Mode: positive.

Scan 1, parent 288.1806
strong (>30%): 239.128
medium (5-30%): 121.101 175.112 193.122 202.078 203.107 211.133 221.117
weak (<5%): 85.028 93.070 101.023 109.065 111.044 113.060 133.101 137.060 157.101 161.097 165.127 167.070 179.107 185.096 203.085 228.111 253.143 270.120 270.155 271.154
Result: C14H26NO5+; most likely C14H22O5 as [M+NH4]+. No structure assigned. Confidence 0.97. Retention 386 s.
Peaks: 239.128: C13H19O4+ | 221.117: C13H17O3+ | 211.133: C12H19O3+ | 203.107: C13H15O2+ | 193.122: C12H17O2+ | 175.112: C12H15O+ | 121.101: C9H13+ | 111.044: C6H7O2+ | 101.023: C4H5O3+

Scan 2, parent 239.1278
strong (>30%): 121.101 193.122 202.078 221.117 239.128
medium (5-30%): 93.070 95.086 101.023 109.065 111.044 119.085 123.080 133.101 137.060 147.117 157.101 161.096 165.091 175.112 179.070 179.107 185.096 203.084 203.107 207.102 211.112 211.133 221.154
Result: Ion formula C13H19O4+; adduct and structure open. Confidence 1.00. Retention 387 s.
Peaks: 239.128: C13H19O4+ precursor | 221.117: C13H17O3+ | 211.133: C12H19O3+ | 207.102: C12H15O3+ | 203.107: C13H15O2+ | 193.122: C12H17O2+ | 185.096: C13H13O+ | 179.107: C11H15O2+ | 179.070: C10H11O3+ | 175.112: C12H15O+ | 165.091: C10H13O2+ | 161.096: C11H13O+ | 157.101: C12H13+ | 147.117: C11H15+ | 137.060: C8H9O2+ | 133.101: C10H13+ | 121.101: C9H13+ | 119.085: C9H11+ | 111.044: C6H7O2+ | 109.065: C7H9O+ | 101.023: C4H5O3+ | 95.086: C7H11+ | 93.070: C7H9+

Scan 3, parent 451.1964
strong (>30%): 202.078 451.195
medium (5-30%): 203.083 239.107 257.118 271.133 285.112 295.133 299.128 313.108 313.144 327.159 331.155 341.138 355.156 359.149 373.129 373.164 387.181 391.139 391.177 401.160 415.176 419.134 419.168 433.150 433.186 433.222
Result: Ion formula C23H31O9+; adduct and structure open. Confidence 0.97. Retention 389 s.
Peaks: 451.195: C23H31O9+ precursor | 433.186: C23H29O8+ | 415.176: C23H27O7+ | 401.160: C22H25O7+ | 391.139: C20H23O8+ | 387.181: C22H27O6+ | 373.164: C21H25O6+ | 373.129: C20H21O7+ | 359.149: C20H23O6+ | 341.138: C20H21O5+ | 327.159: C20H23O4+ | 313.144: C19H21O4+ | 299.128: C18H19O4+ | 285.112: C17H17O4+ | 271.133: C17H19O3+ | 257.118: C16H17O3+ | 239.107: C16H15O2+

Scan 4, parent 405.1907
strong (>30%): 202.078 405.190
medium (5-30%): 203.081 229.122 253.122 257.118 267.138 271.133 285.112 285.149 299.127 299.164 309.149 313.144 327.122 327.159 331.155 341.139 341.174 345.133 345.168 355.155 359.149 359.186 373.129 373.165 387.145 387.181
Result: C22H29O7+; most likely C22H28O7 as [M+H]+. No structure assigned. Confidence 0.92. Retention 390 s.
Peaks: 405.190: C22H29O7+ precursor | 387.181: C22H27O6+ | 373.165: C21H25O6+ | 359.186: C21H27O5+ | 359.149: C20H23O6+ | 355.155: C21H23O5+ | 345.133: C19H21O6+ | 341.174: C21H25O4+ | 341.139: C20H21O5+ | 331.155: C19H23O5+ | 327.159: C20H23O4+ | 327.122: C19H19O5+ | 313.144: C19H21O4+ | 309.149: C20H21O3+ | 299.164: C19H23O3+ | 299.127: C18H19O4+ | 285.149: C18H21O3+ | 285.112: C17H17O4+ | 271.133: C17H19O3+ | 267.138: C18H19O2+ | 257.118: C16H17O3+ | 253.122: C17H17O2+ | 229.122: C15H17O2+

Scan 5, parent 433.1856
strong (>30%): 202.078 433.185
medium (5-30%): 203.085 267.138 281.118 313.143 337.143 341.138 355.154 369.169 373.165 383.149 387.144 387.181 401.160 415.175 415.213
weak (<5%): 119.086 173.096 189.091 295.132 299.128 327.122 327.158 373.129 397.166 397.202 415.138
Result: C23H29O8+; most likely C23H28O8 as [M+H]+. No structure assigned. Confidence 0.76. Retention 392 s.
Peaks: 433.185: C23H29O8+ precursor | 415.175: C23H27O7+ | 401.160: C22H25O7+ | 397.166: C23H25O6+ | 387.181: C22H27O6+ | 387.144: C21H23O7+ | 383.149: C22H23O6+ | 373.165: C21H25O6+ | 369.169: C22H25O5+ | 355.154: C21H23O5+ | 341.138: C20H21O5+ | 337.143: C21H21O4+ | 327.158: C20H23O4+ | 327.122: C19H19O5+ | 313.143: C19H21O4+ | 299.128: C18H19O4+ | 295.132: C19H19O3+ | 281.118: C18H17O3+ | 267.138: C18H19O2+ | 189.091: C12H13O2+ | 173.096: C12H13O+ | 119.086: C9H11+

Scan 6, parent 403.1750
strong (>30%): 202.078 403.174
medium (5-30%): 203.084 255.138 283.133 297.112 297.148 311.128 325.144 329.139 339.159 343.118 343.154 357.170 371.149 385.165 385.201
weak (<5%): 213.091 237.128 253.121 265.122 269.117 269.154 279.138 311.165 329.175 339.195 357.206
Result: Ion formula C22H27O7+; adduct and structure open. Confidence 0.97. Retention 393 s.
Peaks: 403.174: C22H27O7+ precursor | 385.165: C22H25O6+ | 371.149: C21H23O6+ | 357.170: C21H25O5+ | 343.154: C20H23O5+ | 343.118: C19H19O6+ | 339.159: C21H23O4+ | 329.175: C20H25O4+ | 329.139: C19H21O5+ | 325.144: C20H21O4+ | 311.165: C20H23O3+ | 311.128: C19H19O4+ | 297.148: C19H21O3+ | 297.112: C18H17O4+ | 283.133: C18H19O3+ | 279.138: C19H19O2+ | 269.154: C18H21O2+ | 269.117: C17H17O3+ | 265.122: C18H17O2+ | 255.138: C17H19O2+ | 253.121: C17H17O2+ | 237.128: C17H17O+ | 213.091: C14H13O2+

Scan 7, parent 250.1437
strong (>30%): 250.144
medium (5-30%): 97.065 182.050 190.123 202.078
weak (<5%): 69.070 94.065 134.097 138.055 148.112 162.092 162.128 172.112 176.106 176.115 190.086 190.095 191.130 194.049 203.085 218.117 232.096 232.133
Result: Ion formula C14H20NO3+; adduct and structure open. Confidence 1.00. Retention 394 s.
Peaks: 250.144: C14H20NO3+ precursor | 218.117: C13H16NO2+ | 191.130: C12H17NO+• | 190.123: C12H16NO+ | 190.086: C11H12NO2+ | 172.112: C12H14N+ | 162.128: C11H16N+ | 162.092: C10H12NO+ | 148.112: C10H14N+ | 134.097: C9H12N+ | 97.065: C6H9O+ | 69.070: C5H9+

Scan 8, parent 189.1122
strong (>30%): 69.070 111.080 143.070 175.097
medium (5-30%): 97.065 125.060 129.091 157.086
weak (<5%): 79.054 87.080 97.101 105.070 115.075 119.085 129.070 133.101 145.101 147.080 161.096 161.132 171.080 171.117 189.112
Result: C9H17O4+; most likely C9H16O4 as [M+H]+. No structure assigned. Confidence 0.98. Retention 395 s.
Peaks: 189.112: C9H17O4+ precursor | 175.097: C8H15O4+ | 157.086: C8H13O3+ | 143.070: C7H11O3+ | 129.091: C7H13O2+ | 125.060: C7H9O2+ | 111.080: C7H11O+ | 97.065: C6H9O+ | 69.070: C5H9+

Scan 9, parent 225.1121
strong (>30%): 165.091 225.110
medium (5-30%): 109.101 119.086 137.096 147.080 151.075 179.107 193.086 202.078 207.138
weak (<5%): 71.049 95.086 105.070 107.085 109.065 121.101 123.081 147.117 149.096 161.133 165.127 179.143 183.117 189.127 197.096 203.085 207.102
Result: Unknown. Retention 396 s.

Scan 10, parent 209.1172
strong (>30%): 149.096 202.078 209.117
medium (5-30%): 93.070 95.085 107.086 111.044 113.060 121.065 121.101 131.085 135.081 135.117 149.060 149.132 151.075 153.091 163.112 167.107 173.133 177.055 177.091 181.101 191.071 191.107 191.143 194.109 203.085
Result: Ion formula C12H17O3+; adduct and structure open. Confidence 0.98. Retention 397 s.
Peaks: 209.117: C12H17O3+ precursor | 191.107: C12H15O2+ | 177.091: C11H13O2+ | 167.107: C10H15O2+ | 163.112: C11H15O+ | 153.091: C9H13O2+ | 151.075: C9H11O2+ | 149.096: C10H13O+ | 149.060: C9H9O2+ | 135.117: C10H15+ | 135.081: C9H11O+ | 131.085: C10H11+ | 121.101: C9H13+ | 121.065: C8H9O+ | 113.060: C6H9O2+ | 111.044: C6H7O2+ | 107.086: C8H11+ | 95.085: C7H11+ | 93.070: C7H9+

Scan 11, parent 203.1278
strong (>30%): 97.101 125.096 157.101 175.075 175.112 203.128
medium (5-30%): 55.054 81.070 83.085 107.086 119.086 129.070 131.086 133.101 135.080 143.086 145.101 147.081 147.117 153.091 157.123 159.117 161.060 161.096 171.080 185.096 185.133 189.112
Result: C10H19O4+; most likely C10H18O4 as [M+H]+. No structure assigned. Confidence 0.96. Retention 397 s.
Candidates for C10H18O4 [M+H]+, with the chance of each: 0.09 COC(=O)CCCCCCCC(=O)O | 0.09 Sebacic acid, O=C(O)CCCCCCCCC(=O)O | 0.82 not listed
Peaks: 203.128: C10H19O4+ precursor | 189.112: C9H17O4+ | 157.123: C9H17O2+ | 153.091: C9H13O2+ | 135.080: C9H11O+ | 131.086: C10H11+ | 125.096: C8H13O+ | 119.086: C9H11+ | 107.086: C8H11+ | 97.101: C7H13+ | 83.085: C6H11+ | 81.070: C6H9+ | 55.054: C4H7+

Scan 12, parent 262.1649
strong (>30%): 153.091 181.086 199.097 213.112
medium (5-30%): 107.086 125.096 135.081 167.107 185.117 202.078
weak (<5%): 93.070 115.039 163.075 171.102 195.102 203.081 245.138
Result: Ion formula C12H24NO5+; adduct and structure open. Confidence 1.00. Retention 398 s.
Peaks: 213.112: C11H17O4+ | 199.097: C10H15O4+ | 185.117: C10H17O3+ | 181.086: C10H13O3+ | 171.102: C9H15O3+ | 167.107: C10H15O2+ | 153.091: C9H13O2+ | 135.081: C9H11O+ | 125.096: C8H13O+ | 107.086: C8H11+

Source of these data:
Listed for the study as a whole: Synechococcus, environmental samples
Instrument: Orbitrap Exploris 480
Preparation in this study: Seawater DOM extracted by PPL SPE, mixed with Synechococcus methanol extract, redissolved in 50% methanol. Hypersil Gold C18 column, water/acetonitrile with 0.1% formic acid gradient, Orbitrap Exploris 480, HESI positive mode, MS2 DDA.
This injection: method: Pos mode, MS2, Orbitrap Exploris 480, C18; material: marine DOM extract only
Study: DOM Interlab Ring Trial LCMS - Lab 26
